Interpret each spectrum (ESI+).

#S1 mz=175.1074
59.049   4 C3H7O+ | 70.065   5 C4H8N+ | 86.060   20 C4H8NO+ | 101.060   35 C5H9O2+ | 118.086   13 C5H12NO2+ | 126.055   100 C6H8NO2+ | 143.081   8 C6H11N2O2+ | 175.108   7 precursor
The ion is C7H15N2O3+. RT = 0.3 min

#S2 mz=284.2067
73.028   18 C3H5O2+ | 89.060   100 C4H9O2+ | 90.063   8 | 107.070   4 C4H11O3+ | 133.086   68 C6H13O3+ | 134.089   6 | 151.097   7 C6H15O4+ | 177.112   15 | 195.123   7 C8H19O5+ | 239.149   82 C10H23O6+
Ion C12H30NO6+, likely [M+NH4]+ of C12H26O6; structure open. Likely class: Organooxygen compounds. RT = 0.2 min.
Candidates for C12H26O6 [M+NH4]+, with the chance of each: 3,6,9,12,15-Pentaoxaheptadecan-1-ol, CCOCCOCCOCCOCCOCCO 34%; not listed 66%

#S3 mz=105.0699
53.039   4 C4H5+ | 79.054   24 C6H7+ | 95.049   6 | 103.054   19 | 105.070   100 precursor
The ion is C8H9+. RT = 0.3 min

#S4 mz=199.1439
68.049   2 C4H6N+ | 70.065   8 C4H8N+ | 74.096   4 C4H12N+ | 80.948   2 | 85.076   6 C4H9N2+ | 86.060   5 C4H8NO+ | 86.096   6 C5H12N+ | 97.076   12 C5H9N2+ | 100.076   6 C5H10NO+ | 125.070   6 C6H9N2O+ | 139.086   3 C7H11N2O+ | 139.123   47 C8H15N2+ | 153.102   5 C8H13N2O+ | 153.138   13 C9H17N2+ | 167.117   2 C9H15N2O+ | 181.075   8 | 181.097   4 | 199.144   100 precursor
The ion is C10H19N2O2+. Likely class: Carboxylic acids and derivatives. RT = 0.3 min

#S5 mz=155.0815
70.065   22 C4H8N+ | 82.065   7 C5H8N+ | 85.039   1 C3H5N2O+ | 98.060   3 C5H8NO+ | 99.092   4 C5H11N2+ | 100.024   1 | 127.086   15 C6H11N2O+ | 155.081   100 precursor
[M+H]+ of C7H10N2O2: Cyclo-prolylglycine, O=C1NCC(=O)N2CCCC12, or an isomer much like it. Likely class: Carboxylic acids and derivatives. RT = 0.3 min.
Candidates for C7H10N2O2 [M+H]+, with the chance of each: Cyclo-prolylglycine, O=C1NCC(=O)N2CCCC12 92%; not listed 8%

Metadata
Source: Ruegeria arenilitoris
MS platform: Q Exactive Plus
Preparation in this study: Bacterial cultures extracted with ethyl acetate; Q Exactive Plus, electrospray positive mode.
Extract: ethyl acetate
Method: Q Exactive Plus, positive ESI
Material: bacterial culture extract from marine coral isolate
Data set: 18 Bacterial Strains 03092020
